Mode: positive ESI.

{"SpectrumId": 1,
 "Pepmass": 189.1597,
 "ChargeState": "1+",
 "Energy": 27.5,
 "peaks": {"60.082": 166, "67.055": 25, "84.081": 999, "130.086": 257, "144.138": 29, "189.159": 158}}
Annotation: [M+H]+ of Nepsilon,nepsilon,nepsilon-trimethyllysine (C9H20N2O2); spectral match. C[N+](C)(C)CCCCC(N)C(=O)[O-]. Class: Organic acids and derivatives / Carboxylic acids and derivatives.
Peak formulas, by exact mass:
  m/z 60.082 C3H10N+ protonated trimethylamine
  m/z 67.055 C5H7+
  m/z 84.081 C5H10N+
  m/z 130.086 C6H12NO2+ (C3H9N lost)
  m/z 144.138 C8H18NO+ (CH3NO lost)
  m/z 189.159 C9H21N2O2+ (precursor)

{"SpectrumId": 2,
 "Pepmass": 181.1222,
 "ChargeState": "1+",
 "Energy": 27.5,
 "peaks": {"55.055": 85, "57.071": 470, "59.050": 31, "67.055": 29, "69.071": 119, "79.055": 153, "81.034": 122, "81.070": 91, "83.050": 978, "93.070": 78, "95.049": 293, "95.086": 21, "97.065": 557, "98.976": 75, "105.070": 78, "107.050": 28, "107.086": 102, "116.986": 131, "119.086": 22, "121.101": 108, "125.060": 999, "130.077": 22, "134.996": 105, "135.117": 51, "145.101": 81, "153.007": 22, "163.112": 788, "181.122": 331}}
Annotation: Composition C11H17O2+; not identified further.
Peak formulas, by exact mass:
  m/z 55.055 C4H7+
  m/z 57.071 C4H9+
  m/z 69.071 C5H9+
  m/z 79.055 C6H7+
  m/z 81.034 C5H5O+
  m/z 81.070 C6H9+
  m/z 83.050 C5H7O+ (C6H10O lost)
  m/z 93.070 C7H9+ (C4H8O2 lost)
  m/z 95.049 C6H7O+ (C5H10O lost)
  m/z 97.065 C6H9O+ (C5H8O lost)
  m/z 105.070 C8H9+ (C3H8O2 lost)
  m/z 107.086 C8H11+ (C3H6O2 lost)
  m/z 121.101 C9H13+ (C2H4O2 lost)
  m/z 125.060 C7H9O2+ (C4H8 lost)
  m/z 135.117 C10H15+ (CH2O2 lost)
  m/z 145.101 C11H13+ (2 H2O lost)
  m/z 163.112 C11H15O+ (H2O lost)
  m/z 181.122 C11H17O2+ (precursor)

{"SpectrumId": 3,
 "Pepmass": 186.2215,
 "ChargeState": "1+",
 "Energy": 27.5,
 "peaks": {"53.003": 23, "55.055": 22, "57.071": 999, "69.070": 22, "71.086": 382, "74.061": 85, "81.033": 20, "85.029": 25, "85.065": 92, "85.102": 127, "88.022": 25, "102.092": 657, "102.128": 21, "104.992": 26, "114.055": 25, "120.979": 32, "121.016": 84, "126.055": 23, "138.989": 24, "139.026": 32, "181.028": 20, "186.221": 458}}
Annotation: Composition C12H28N+; not identified further. Class: Organonitrogen compounds.
Peak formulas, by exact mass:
  m/z 57.071 C4H9+
  m/z 71.086 C5H11+
  m/z 85.102 C6H13+
  m/z 186.221 C12H28N+ (precursor)

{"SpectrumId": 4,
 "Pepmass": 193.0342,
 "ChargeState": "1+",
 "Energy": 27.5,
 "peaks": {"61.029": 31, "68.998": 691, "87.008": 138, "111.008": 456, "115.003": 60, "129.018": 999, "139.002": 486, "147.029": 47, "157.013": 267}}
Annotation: C6H8O7, seen as [M+H]+. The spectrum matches Citric acid, O=C(O)CC(O)(CC(=O)O)C(=O)O (MSI level 2). Belongs to Organic acids and derivatives > Carboxylic acids and derivatives. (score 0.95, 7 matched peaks).
Peak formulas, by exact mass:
  m/z 68.998 C3HO2+
  m/z 87.008 C3H3O3+
  m/z 111.008 C5H3O3+ (CH6O4 lost)
  m/z 115.003 C4H3O4+ (C2H6O3 lost)
  m/z 129.018 C5H5O4+ (CH2O2 + H2O lost)
  m/z 157.013 C6H5O5+ (2 H2O lost)

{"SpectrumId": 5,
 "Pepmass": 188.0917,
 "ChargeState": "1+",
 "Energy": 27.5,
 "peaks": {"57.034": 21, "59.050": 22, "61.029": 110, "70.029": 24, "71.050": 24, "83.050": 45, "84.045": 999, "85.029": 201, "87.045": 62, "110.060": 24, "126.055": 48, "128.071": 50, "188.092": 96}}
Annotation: Composition C8H14NO4+; not identified further.
Peak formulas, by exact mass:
  m/z 61.029 C2H5O2+
  m/z 83.050 C5H7O+
  m/z 84.045 C4H6NO+
  m/z 85.029 C4H5O2+
  m/z 87.045 C4H7O2+
  m/z 126.055 C6H8NO2+ (C2H6O2 lost)
  m/z 128.071 C6H10NO2+ (C2H4O2 lost)
  m/z 188.092 C8H14NO4+ (precursor)
Chance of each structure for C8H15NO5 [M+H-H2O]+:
  2-(Acetylamino)-2,6-Dideoxy-Alpha-Galactopyranose, CC(=O)NC1C(O)OC(C)C(O)C1O: 0.44
  N-(3,4,5-trihydroxy-6-methyloxan-2-yl)acetamide, CC(=O)NC1OC(C)C(O)C(O)C1O: 0.05
  other: 0.51

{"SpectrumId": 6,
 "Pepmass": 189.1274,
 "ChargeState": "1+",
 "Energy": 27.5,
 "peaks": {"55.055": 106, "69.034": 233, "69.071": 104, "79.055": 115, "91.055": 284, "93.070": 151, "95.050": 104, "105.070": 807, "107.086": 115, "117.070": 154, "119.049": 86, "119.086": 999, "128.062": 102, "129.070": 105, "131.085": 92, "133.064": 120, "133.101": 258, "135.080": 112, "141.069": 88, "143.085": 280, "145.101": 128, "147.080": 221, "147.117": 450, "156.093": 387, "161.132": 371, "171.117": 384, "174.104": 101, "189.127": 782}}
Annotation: Composition C13H17O+; not identified further.
Peak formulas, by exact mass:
  m/z 55.055 C4H7+
  m/z 69.034 C4H5O+
  m/z 69.071 C5H9+
  m/z 79.055 C6H7+
  m/z 91.055 C7H7+ (C6H10O lost)
  m/z 93.070 C7H9+ (C6H8O lost)
  m/z 95.050 C6H7O+ (C7H10 lost)
  m/z 105.070 C8H9+ (C5H8O lost)
  m/z 107.086 C8H11+ (C5H6O lost)
  m/z 117.070 C9H9+ (C4H8O lost)
  m/z 119.049 C8H7O+ (C5H10 lost)
  m/z 119.086 C9H11+ (C4H6O lost)
  m/z 128.062 C10H8+•
  m/z 129.070 C10H9+ (C3H8O lost)
  m/z 131.085 C10H11+ (C3H6O lost)
  m/z 133.064 C9H9O+ (C4H8 lost)
  m/z 133.101 C10H13+ (C3H4O lost)
  m/z 135.080 C9H11O+ (C4H6 lost)
  m/z 141.069 C11H9+ (C2H8O lost)
  m/z 143.085 C11H11+ (C2H6O lost)
  m/z 145.101 C11H13+ (C2H4O lost)
  m/z 147.080 C10H11O+ (C3H6 lost)
  m/z 147.117 C11H15+ (C2H2O lost)
  m/z 156.093 C12H12+•
  m/z 161.132 C12H17+ (CO lost)
  m/z 171.117 C13H15+ (H2O lost)
  m/z 174.104 C12H14O+•
  m/z 189.127 C13H17O+ (precursor)

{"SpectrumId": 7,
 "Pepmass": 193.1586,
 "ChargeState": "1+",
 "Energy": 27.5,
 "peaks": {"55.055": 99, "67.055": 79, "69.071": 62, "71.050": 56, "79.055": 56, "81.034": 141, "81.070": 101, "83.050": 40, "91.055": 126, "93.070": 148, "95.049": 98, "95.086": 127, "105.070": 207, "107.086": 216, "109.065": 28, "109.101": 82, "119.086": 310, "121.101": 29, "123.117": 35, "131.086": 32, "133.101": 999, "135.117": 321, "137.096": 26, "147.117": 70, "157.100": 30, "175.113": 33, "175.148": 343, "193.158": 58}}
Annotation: Ion C13H21O+, likely [M+H]+ of C13H20O; structure open.
Peak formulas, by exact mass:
  m/z 55.055 C4H7+
  m/z 67.055 C5H7+
  m/z 69.071 C5H9+
  m/z 71.050 C4H7O+
  m/z 79.055 C6H7+
  m/z 81.034 C5H5O+
  m/z 81.070 C6H9+
  m/z 83.050 C5H7O+
  m/z 91.055 C7H7+
  m/z 93.070 C7H9+
  m/z 95.049 C6H7O+ (C7H14 lost)
  m/z 95.086 C7H11+ (C6H10O lost)
  m/z 105.070 C8H9+ (C5H12O lost)
  m/z 107.086 C8H11+ (C5H10O lost)
  m/z 109.101 C8H13+ (C5H8O lost)
  m/z 119.086 C9H11+ (C4H10O lost)
  m/z 133.101 C10H13+ (C3H8O lost)
  m/z 135.117 C10H15+ (C3H6O lost)
  m/z 147.117 C11H15+ (C2H6O lost)
  m/z 175.148 C13H19+ (H2O lost)
  m/z 193.158 C13H21O+ (precursor)
Chance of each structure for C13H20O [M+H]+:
  Ionone, CC(=O)C=CC1C(C)=CCCC1(C)C: 0.09
  1-(3-methyl-6-prop-1-en-2-ylcyclohex-2-en-1-yl)propan-2-one, C=C(C)C1CCC(C)=CC1CC(C)=O: 0.05
  pseudoionone, CC(=O)C=CC=C(C)CCC=C(C)C: 0.04
  other: 0.82

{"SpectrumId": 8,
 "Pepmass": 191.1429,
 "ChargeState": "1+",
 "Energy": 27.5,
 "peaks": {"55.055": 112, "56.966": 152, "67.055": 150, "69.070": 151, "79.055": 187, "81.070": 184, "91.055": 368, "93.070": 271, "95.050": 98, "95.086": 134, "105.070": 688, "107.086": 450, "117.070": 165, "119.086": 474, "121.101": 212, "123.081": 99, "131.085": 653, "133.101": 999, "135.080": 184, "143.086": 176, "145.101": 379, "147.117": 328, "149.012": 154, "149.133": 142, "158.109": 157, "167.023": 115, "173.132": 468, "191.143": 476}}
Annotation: Composition C13H19O+; not identified further.
Peak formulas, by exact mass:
  m/z 55.055 C4H7+
  m/z 67.055 C5H7+
  m/z 69.070 C5H9+
  m/z 79.055 C6H7+
  m/z 81.070 C6H9+
  m/z 91.055 C7H7+
  m/z 93.070 C7H9+ (C6H10O lost)
  m/z 95.050 C6H7O+ (C7H12 lost)
  m/z 95.086 C7H11+ (C6H8O lost)
  m/z 105.070 C8H9+ (C5H10O lost)
  m/z 107.086 C8H11+ (C5H8O lost)
  m/z 117.070 C9H9+ (C4H10O lost)
  m/z 119.086 C9H11+ (C4H8O lost)
  m/z 121.101 C9H13+ (C4H6O lost)
  m/z 123.081 C8H11O+ (C5H8 lost)
  m/z 131.085 C10H11+ (C3H8O lost)
  m/z 133.101 C10H13+ (C3H6O lost)
  m/z 135.080 C9H11O+ (C4H8 lost)
  m/z 143.086 C11H11+ (C2H8O lost)
  m/z 145.101 C11H13+ (C2H6O lost)
  m/z 147.117 C11H15+ (C2H4O lost)
  m/z 149.133 C11H17+ (C2H2O lost)
  m/z 158.109 C12H14+•
  m/z 173.132 C13H17+ (H2O lost)
  m/z 191.143 C13H19O+ (precursor)

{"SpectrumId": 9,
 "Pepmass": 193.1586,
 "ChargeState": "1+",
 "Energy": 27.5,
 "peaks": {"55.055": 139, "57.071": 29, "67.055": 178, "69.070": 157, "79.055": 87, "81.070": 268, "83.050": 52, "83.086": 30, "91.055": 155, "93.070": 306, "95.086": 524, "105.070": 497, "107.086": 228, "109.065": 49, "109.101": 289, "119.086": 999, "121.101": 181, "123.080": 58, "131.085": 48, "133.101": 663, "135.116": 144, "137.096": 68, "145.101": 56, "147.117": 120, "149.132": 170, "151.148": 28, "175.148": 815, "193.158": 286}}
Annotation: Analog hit: 12-Hydroxy lauric acid | O=C(O)CCCCCCCCCCCO | [M+H-2H2O]+ | delta +12.0000 | +C. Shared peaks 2, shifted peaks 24. That gives C13H21O+. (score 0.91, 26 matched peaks).
Peak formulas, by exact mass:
  m/z 55.055 C4H7+
  m/z 57.071 C4H9+
  m/z 67.055 C5H7+
  m/z 69.070 C5H9+
  m/z 79.055 C6H7+
  m/z 81.070 C6H9+
  m/z 83.050 C5H7O+
  m/z 83.086 C6H11+
  m/z 91.055 C7H7+
  m/z 93.070 C7H9+
  m/z 95.086 C7H11+ (C6H10O lost)
  m/z 105.070 C8H9+ (C5H12O lost)
  m/z 107.086 C8H11+ (C5H10O lost)
  m/z 109.065 C7H9O+ (C6H12 lost)
  m/z 109.101 C8H13+ (C5H8O lost)
  m/z 119.086 C9H11+ (C4H10O lost)
  m/z 121.101 C9H13+ (C4H8O lost)
  m/z 123.080 C8H11O+ (C5H10 lost)
  m/z 133.101 C10H13+ (C3H8O lost)
  m/z 135.116 C10H15+ (C3H6O lost)
  m/z 137.096 C9H13O+ (C4H8 lost)
  m/z 147.117 C11H15+ (C2H6O lost)
  m/z 149.132 C11H17+ (C2H4O lost)
  m/z 151.148 C11H19+ (C2H2O lost)
  m/z 175.148 C13H19+ (H2O lost)
  m/z 193.158 C13H21O+ (precursor)

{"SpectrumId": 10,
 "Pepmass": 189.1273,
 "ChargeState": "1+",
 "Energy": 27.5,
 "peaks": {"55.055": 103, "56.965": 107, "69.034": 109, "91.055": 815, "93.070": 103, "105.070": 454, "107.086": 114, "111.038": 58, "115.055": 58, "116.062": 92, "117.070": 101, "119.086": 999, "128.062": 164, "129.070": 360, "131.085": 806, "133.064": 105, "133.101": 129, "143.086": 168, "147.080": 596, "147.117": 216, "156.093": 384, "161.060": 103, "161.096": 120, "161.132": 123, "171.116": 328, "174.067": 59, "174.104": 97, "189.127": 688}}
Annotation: Composition C13H17O+; not identified further.
Peak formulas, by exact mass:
  m/z 55.055 C4H7+
  m/z 69.034 C4H5O+
  m/z 91.055 C7H7+ (C6H10O lost)
  m/z 93.070 C7H9+ (C6H8O lost)
  m/z 105.070 C8H9+ (C5H8O lost)
  m/z 107.086 C8H11+ (C5H6O lost)
  m/z 115.055 C9H7+ (C4H10O lost)
  m/z 117.070 C9H9+ (C4H8O lost)
  m/z 119.086 C9H11+ (C4H6O lost)
  m/z 128.062 C10H8+•
  m/z 129.070 C10H9+ (C3H8O lost)
  m/z 131.085 C10H11+ (C3H6O lost)
  m/z 133.064 C9H9O+ (C4H8 lost)
  m/z 133.101 C10H13+ (C3H4O lost)
  m/z 143.086 C11H11+ (C2H6O lost)
  m/z 147.080 C10H11O+ (C3H6 lost)
  m/z 147.117 C11H15+ (C2H2O lost)
  m/z 156.093 C12H12+•
  m/z 161.096 C11H13O+ (C2H4 lost)
  m/z 161.132 C12H17+ (CO lost)
  m/z 171.116 C13H15+ (H2O lost)
  m/z 189.127 C13H17O+ (precursor)
Chance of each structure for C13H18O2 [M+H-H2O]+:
  CC(=O)C=C=C1C(C)=CC(O)CC1(C)C: 0.07
  C=C1C=CCC(C)(C)C1(O)C=CC(C)=O: 0.05
  other: 0.88

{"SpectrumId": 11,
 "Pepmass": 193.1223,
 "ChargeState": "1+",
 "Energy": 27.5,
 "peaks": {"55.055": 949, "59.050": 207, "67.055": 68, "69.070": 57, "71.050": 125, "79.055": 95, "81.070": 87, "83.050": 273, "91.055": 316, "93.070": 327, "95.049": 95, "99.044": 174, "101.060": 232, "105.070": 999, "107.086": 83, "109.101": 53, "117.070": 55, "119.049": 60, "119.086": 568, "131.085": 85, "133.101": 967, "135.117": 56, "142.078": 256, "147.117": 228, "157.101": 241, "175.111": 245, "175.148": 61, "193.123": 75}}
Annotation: Composition C12H17O2+; not identified further.
Peak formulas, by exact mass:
  m/z 55.055 C4H7+
  m/z 59.050 C3H7O+
  m/z 67.055 C5H7+
  m/z 69.070 C5H9+
  m/z 71.050 C4H7O+
  m/z 79.055 C6H7+
  m/z 81.070 C6H9+
  m/z 83.050 C5H7O+
  m/z 91.055 C7H7+
  m/z 93.070 C7H9+
  m/z 95.049 C6H7O+ (C6H10O lost)
  m/z 99.044 C5H7O2+ (C7H10 lost)
  m/z 101.060 C5H9O2+ (C7H8 lost)
  m/z 105.070 C8H9+ (C4H8O2 lost)
  m/z 107.086 C8H11+ (C4H6O2 lost)
  m/z 109.101 C8H13+ (C4H4O2 lost)
  m/z 117.070 C9H9+ (C3H8O2 lost)
  m/z 119.049 C8H7O+ (C4H10O lost)
  m/z 119.086 C9H11+ (C3H6O2 lost)
  m/z 131.085 C10H11+ (C2H6O2 lost)
  m/z 133.101 C10H13+ (C2H4O2 lost)
  m/z 135.117 C10H15+ (C2H2O2 lost)
  m/z 142.078 C11H10+•
  m/z 147.117 C11H15+ (CH2O2 lost)
  m/z 157.101 C12H13+ (2 H2O lost)
  m/z 175.111 C12H15O+ (H2O lost)
  m/z 193.123 C12H17O2+ (precursor)
Chance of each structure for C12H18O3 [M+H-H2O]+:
  Polisin B, CC1=CCC(C2(C)CCC(=O)O2)CC1O: 0.09
  Jasmonic acid, CCC=CCC1C(=O)CCC1CC(=O)O: 0.03
  other: 0.88

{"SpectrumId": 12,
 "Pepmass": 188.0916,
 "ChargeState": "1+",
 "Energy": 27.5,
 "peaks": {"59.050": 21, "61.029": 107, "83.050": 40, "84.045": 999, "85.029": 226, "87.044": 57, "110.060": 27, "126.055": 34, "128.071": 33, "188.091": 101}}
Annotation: Composition C8H14NO4+; not identified further.
Peak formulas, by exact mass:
  m/z 61.029 C2H5O2+
  m/z 83.050 C5H7O+
  m/z 84.045 C4H6NO+
  m/z 85.029 C4H5O2+
  m/z 87.044 C4H7O2+
  m/z 188.091 C8H14NO4+ (precursor)

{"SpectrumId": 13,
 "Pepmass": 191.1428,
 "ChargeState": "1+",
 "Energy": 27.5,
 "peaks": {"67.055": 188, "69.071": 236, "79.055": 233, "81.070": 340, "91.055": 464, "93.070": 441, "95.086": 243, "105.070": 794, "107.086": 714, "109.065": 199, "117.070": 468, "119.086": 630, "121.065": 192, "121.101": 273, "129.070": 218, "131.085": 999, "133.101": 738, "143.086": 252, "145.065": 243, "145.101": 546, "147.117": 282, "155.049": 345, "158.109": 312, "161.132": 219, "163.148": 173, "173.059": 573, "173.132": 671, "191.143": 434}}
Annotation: Composition C13H19O+; not identified further.
Peak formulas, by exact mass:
  m/z 67.055 C5H7+
  m/z 69.071 C5H9+
  m/z 79.055 C6H7+
  m/z 81.070 C6H9+
  m/z 91.055 C7H7+
  m/z 93.070 C7H9+ (C6H10O lost)
  m/z 95.086 C7H11+ (C6H8O lost)
  m/z 105.070 C8H9+ (C5H10O lost)
  m/z 107.086 C8H11+ (C5H8O lost)
  m/z 109.065 C7H9O+ (C6H10 lost)
  m/z 117.070 C9H9+ (C4H10O lost)
  m/z 119.086 C9H11+ (C4H8O lost)
  m/z 121.065 C8H9O+ (C5H10 lost)
  m/z 121.101 C9H13+ (C4H6O lost)
  m/z 129.070 C10H9+ (C3H10O lost)
  m/z 131.085 C10H11+ (C3H8O lost)
  m/z 133.101 C10H13+ (C3H6O lost)
  m/z 143.086 C11H11+ (C2H8O lost)
  m/z 145.101 C11H13+ (C2H6O lost)
  m/z 147.117 C11H15+ (C2H4O lost)
  m/z 158.109 C12H14+•
  m/z 161.132 C12H17+ (CH2O lost)
  m/z 163.148 C12H19+ (CO lost)
  m/z 173.132 C13H17+ (H2O lost)
  m/z 191.143 C13H19O+ (precursor)

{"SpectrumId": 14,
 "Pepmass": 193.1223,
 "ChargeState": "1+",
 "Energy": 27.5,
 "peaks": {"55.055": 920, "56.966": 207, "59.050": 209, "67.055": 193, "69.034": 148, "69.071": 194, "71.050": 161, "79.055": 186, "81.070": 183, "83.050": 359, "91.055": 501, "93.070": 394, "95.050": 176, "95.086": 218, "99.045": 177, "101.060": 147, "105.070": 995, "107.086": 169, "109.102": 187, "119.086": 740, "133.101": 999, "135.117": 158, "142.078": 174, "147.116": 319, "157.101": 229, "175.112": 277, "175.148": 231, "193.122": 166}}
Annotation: Composition C12H17O2+; not identified further.
Peak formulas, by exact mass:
  m/z 55.055 C4H7+
  m/z 59.050 C3H7O+
  m/z 67.055 C5H7+
  m/z 69.034 C4H5O+
  m/z 69.071 C5H9+
  m/z 71.050 C4H7O+
  m/z 79.055 C6H7+
  m/z 81.070 C6H9+
  m/z 83.050 C5H7O+
  m/z 91.055 C7H7+
  m/z 93.070 C7H9+
  m/z 95.050 C6H7O+ (C6H10O lost)
  m/z 95.086 C7H11+ (C5H6O2 lost)
  m/z 99.045 C5H7O2+ (C7H10 lost)
  m/z 101.060 C5H9O2+ (C7H8 lost)
  m/z 105.070 C8H9+ (C4H8O2 lost)
  m/z 107.086 C8H11+ (C4H6O2 lost)
  m/z 109.102 C8H13+ (C4H4O2 lost)
  m/z 119.086 C9H11+ (C3H6O2 lost)
  m/z 133.101 C10H13+ (C2H4O2 lost)
  m/z 135.117 C10H15+ (C2H2O2 lost)
  m/z 142.078 C11H10+•
  m/z 147.116 C11H15+ (CH2O2 lost)
  m/z 157.101 C12H13+ (2 H2O lost)
  m/z 175.112 C12H15O+ (H2O lost)
  m/z 193.122 C12H17O2+ (precursor)
Chance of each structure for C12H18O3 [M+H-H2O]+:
  Polisin B, CC1=CCC(C2(C)CCC(=O)O2)CC1O: 0.09
  Jasmonic acid, CCC=CCC1C(=O)CCC1CC(=O)O: 0.03
  other: 0.88

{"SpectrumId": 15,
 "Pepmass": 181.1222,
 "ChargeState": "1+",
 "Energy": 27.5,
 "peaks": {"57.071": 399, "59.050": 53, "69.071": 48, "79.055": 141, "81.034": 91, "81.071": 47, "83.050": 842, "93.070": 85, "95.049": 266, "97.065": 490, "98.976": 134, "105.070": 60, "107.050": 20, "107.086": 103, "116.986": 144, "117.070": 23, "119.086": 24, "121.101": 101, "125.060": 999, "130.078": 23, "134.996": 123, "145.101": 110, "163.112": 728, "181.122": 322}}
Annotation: Composition C11H17O2+; not identified further.
Peak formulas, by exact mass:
  m/z 57.071 C4H9+
  m/z 59.050 C3H7O+
  m/z 69.071 C5H9+
  m/z 79.055 C6H7+
  m/z 81.034 C5H5O+
  m/z 81.071 C6H9+
  m/z 83.050 C5H7O+ (C6H10O lost)
  m/z 93.070 C7H9+ (C4H8O2 lost)
  m/z 95.049 C6H7O+ (C5H10O lost)
  m/z 97.065 C6H9O+ (C5H8O lost)
  m/z 105.070 C8H9+ (C3H8O2 lost)
  m/z 107.086 C8H11+ (C3H6O2 lost)
  m/z 121.101 C9H13+ (C2H4O2 lost)
  m/z 125.060 C7H9O2+ (C4H8 lost)
  m/z 145.101 C11H13+ (2 H2O lost)
  m/z 163.112 C11H15O+ (H2O lost)
  m/z 181.122 C11H17O2+ (precursor)

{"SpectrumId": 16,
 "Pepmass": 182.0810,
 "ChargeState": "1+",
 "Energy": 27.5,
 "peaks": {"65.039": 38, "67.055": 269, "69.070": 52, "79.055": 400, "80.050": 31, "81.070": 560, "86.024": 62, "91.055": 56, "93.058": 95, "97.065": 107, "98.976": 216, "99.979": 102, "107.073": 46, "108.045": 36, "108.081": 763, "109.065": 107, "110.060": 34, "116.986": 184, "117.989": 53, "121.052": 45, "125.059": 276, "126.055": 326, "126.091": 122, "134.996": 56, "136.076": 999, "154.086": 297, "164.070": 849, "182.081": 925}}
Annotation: Ion C9H12NO3+, likely [M+H]+ of C9H11NO3; structure open.
Peak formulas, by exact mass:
  m/z 67.055 C5H7+
  m/z 69.070 C5H9+
  m/z 79.055 C6H7+
  m/z 81.070 C6H9+
  m/z 86.024 C3H4NO2+ (C6H8O lost)
  m/z 91.055 C7H7+ (C2H5NO3 lost)
  m/z 97.065 C6H9O+ (C3H3NO2 lost)
  m/z 108.081 C7H10N+ (C2H2O3 lost)
  m/z 109.065 C7H9O+ (C2H3NO2 lost)
  m/z 125.059 C7H9O2+ (C2H3NO lost)
  m/z 126.055 C6H8NO2+ (C3H4O lost)
  m/z 126.091 C7H12NO+ (C2O2 lost)
  m/z 136.076 C8H10NO+ (CH2O2 lost)
  m/z 154.086 C8H12NO2+ (CO lost)
  m/z 164.070 C9H10NO2+ (H2O lost)
  m/z 182.081 C9H12NO3+ (precursor)

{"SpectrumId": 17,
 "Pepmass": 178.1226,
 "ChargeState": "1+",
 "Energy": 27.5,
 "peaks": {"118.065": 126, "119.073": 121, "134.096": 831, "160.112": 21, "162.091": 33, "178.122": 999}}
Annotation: Ion C11H16NO+, likely [M+H]+ of C11H15NO; structure open.
Peak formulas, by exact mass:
  m/z 118.065 C8H8N+ (C3H8O lost)
  m/z 119.073 C8H9N+•
  m/z 134.096 C9H12N+ (C2H4O lost)
  m/z 178.122 C11H16NO+ (precursor)

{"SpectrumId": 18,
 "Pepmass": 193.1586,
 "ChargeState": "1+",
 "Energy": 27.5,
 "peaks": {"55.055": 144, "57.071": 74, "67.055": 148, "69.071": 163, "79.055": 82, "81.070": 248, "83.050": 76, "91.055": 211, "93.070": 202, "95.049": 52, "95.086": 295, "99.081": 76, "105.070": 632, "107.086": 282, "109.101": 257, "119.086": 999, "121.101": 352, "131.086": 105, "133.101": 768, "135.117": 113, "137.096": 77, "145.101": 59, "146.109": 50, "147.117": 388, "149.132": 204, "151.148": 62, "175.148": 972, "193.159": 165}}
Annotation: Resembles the [M+H-2H2O]+ spectrum of 12-Hydroxy lauric acid (O=C(O)CCCCCCCCCCCO, m/z 181.1587); the precursor differs by +C. 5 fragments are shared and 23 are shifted. Ion formula C13H21O+. The scaffold is a hypothesis. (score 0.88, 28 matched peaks).
Peak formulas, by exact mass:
  m/z 55.055 C4H7+
  m/z 57.071 C4H9+
  m/z 67.055 C5H7+
  m/z 69.071 C5H9+
  m/z 79.055 C6H7+
  m/z 81.070 C6H9+
  m/z 83.050 C5H7O+
  m/z 91.055 C7H7+
  m/z 93.070 C7H9+
  m/z 95.049 C6H7O+ (C7H14 lost)
  m/z 95.086 C7H11+ (C6H10O lost)
  m/z 99.081 C6H11O+ (C7H10 lost)
  m/z 105.070 C8H9+ (C5H12O lost)
  m/z 107.086 C8H11+ (C5H10O lost)
  m/z 109.101 C8H13+ (C5H8O lost)
  m/z 119.086 C9H11+ (C4H10O lost)
  m/z 121.101 C9H13+ (C4H8O lost)
  m/z 133.101 C10H13+ (C3H8O lost)
  m/z 135.117 C10H15+ (C3H6O lost)
  m/z 137.096 C9H13O+ (C4H8 lost)
  m/z 147.117 C11H15+ (C2H6O lost)
  m/z 149.132 C11H17+ (C2H4O lost)
  m/z 151.148 C11H19+ (C2H2O lost)
  m/z 175.148 C13H19+ (H2O lost)
  m/z 193.159 C13H21O+ (precursor)

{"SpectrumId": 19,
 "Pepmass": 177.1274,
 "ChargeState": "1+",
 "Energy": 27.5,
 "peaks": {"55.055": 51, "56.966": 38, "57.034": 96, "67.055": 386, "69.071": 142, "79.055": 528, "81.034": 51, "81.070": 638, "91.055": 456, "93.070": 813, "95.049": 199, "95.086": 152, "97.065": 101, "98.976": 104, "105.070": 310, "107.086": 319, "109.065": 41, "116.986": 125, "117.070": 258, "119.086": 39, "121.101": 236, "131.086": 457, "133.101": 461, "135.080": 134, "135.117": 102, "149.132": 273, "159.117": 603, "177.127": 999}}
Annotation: Composition C12H17O+; not identified further.
Peak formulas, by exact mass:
  m/z 55.055 C4H7+
  m/z 57.034 C3H5O+
  m/z 67.055 C5H7+
  m/z 69.071 C5H9+
  m/z 79.055 C6H7+ (C6H10O lost)
  m/z 81.034 C5H5O+ (C7H12 lost)
  m/z 81.070 C6H9+ (C6H8O lost)
  m/z 91.055 C7H7+ (C5H10O lost)
  m/z 93.070 C7H9+ (C5H8O lost)
  m/z 95.049 C6H7O+ (C6H10 lost)
  m/z 95.086 C7H11+ (C5H6O lost)
  m/z 97.065 C6H9O+ (C6H8 lost)
  m/z 105.070 C8H9+ (C4H8O lost)
  m/z 107.086 C8H11+ (C4H6O lost)
  m/z 109.065 C7H9O+ (C5H8 lost)
  m/z 117.070 C9H9+ (C3H8O lost)
  m/z 119.086 C9H11+ (C3H6O lost)
  m/z 121.101 C9H13+ (C3H4O lost)
  m/z 131.086 C10H11+ (C2H6O lost)
  m/z 133.101 C10H13+ (C2H4O lost)
  m/z 135.080 C9H11O+ (C3H6 lost)
  m/z 135.117 C10H15+ (C2H2O lost)
  m/z 149.132 C11H17+ (CO lost)
  m/z 159.117 C12H15+ (H2O lost)
  m/z 177.127 C12H17O+ (precursor)

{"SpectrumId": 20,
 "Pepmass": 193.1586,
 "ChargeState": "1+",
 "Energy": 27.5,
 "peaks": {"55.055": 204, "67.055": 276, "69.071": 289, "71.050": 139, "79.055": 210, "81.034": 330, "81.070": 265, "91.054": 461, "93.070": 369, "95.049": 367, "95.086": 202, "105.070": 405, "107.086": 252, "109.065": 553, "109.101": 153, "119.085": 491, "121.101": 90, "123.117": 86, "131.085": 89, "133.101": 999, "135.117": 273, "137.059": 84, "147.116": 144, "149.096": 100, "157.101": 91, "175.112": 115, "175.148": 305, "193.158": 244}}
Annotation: Composition C13H21O+; not identified further.
Peak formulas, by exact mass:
  m/z 55.055 C4H7+
  m/z 67.055 C5H7+
  m/z 69.071 C5H9+
  m/z 71.050 C4H7O+
  m/z 79.055 C6H7+
  m/z 81.034 C5H5O+
  m/z 81.070 C6H9+
  m/z 91.054 C7H7+
  m/z 93.070 C7H9+
  m/z 95.049 C6H7O+ (C7H14 lost)
  m/z 95.086 C7H11+ (C6H10O lost)
  m/z 105.070 C8H9+ (C5H12O lost)
  m/z 107.086 C8H11+ (C5H10O lost)
  m/z 109.065 C7H9O+ (C6H12 lost)
  m/z 109.101 C8H13+ (C5H8O lost)
  m/z 119.085 C9H11+ (C4H10O lost)
  m/z 121.101 C9H13+ (C4H8O lost)
  m/z 123.117 C9H15+ (C4H6O lost)
  m/z 131.085 C10H11+ (C3H10O lost)
  m/z 133.101 C10H13+ (C3H8O lost)
  m/z 135.117 C10H15+ (C3H6O lost)
  m/z 147.116 C11H15+ (C2H6O lost)
  m/z 149.096 C10H13O+ (C3H8 lost)
  m/z 175.148 C13H19+ (H2O lost)
  m/z 193.158 C13H21O+ (precursor)

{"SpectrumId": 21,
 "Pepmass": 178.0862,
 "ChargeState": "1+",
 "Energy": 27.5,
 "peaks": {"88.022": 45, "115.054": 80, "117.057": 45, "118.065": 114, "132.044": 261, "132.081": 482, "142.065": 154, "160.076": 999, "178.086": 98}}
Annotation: Ion C10H12NO2+, likely [M+H]+ of C10H11NO2; structure open.
Peak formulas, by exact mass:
  m/z 115.054 C9H7+ (CH5NO2 lost)
  m/z 118.065 C8H8N+ (C2H4O2 lost)
  m/z 132.044 C8H6NO+ (C2H6O lost)
  m/z 132.081 C9H10N+ (CH2O2 lost)
  m/z 142.065 C10H8N+ (2 H2O lost)
  m/z 160.076 C10H10NO+ (H2O lost)
  m/z 178.086 C10H12NO2+ (precursor)
Chance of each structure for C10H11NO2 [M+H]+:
  3-(2-hydroxyethyl)-1,3-dihydroindol-2-one, O=C1Nc2ccccc2C1CCO: 0.09
  3-hydroxy-1,3,4,5-tetrahydro-1-benzazepin-2-one, O=C1Nc2ccccc2CCC1O: 0.08
  3a-Hydroxyfuroindoline, OC12CCOC1Nc1ccccc12: 0.04
  CC1c2ccccc2NC(=O)C1O (in silico): 0.03
  other: 0.76

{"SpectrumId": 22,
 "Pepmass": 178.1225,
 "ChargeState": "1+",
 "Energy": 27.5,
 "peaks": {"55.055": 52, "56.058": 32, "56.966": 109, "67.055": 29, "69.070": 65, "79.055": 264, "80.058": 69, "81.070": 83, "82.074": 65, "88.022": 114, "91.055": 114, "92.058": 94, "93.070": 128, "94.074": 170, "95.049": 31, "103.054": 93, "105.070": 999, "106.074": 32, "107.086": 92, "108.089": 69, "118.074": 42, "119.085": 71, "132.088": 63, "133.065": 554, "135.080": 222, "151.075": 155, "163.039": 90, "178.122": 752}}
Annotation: Composition C11H16NO+; not identified further.
Peak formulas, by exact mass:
  m/z 55.055 C4H7+
  m/z 69.070 C5H9+
  m/z 79.055 C6H7+ (C5H9NO lost)
  m/z 81.070 C6H9+ (C5H7NO lost)
  m/z 91.055 C7H7+ (C4H9NO lost)
  m/z 93.070 C7H9+ (C4H7NO lost)
  m/z 103.054 C8H7+ (C3H9NO lost)
  m/z 105.070 C8H9+ (C3H7NO lost)
  m/z 107.086 C8H11+ (C3H5NO lost)
  m/z 119.085 C9H11+ (C2H5NO lost)
  m/z 133.065 C9H9O+ (C2H7N lost)
  m/z 135.080 C9H11O+ (C2H5N lost)
  m/z 178.122 C11H16NO+ (precursor)

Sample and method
Organism listed for the study: Cycas revoluta
Mass spectrometer: Q Exactive
Data set: Reference metabolome of Cycas revoluta, several tissues, redundant spectra removed
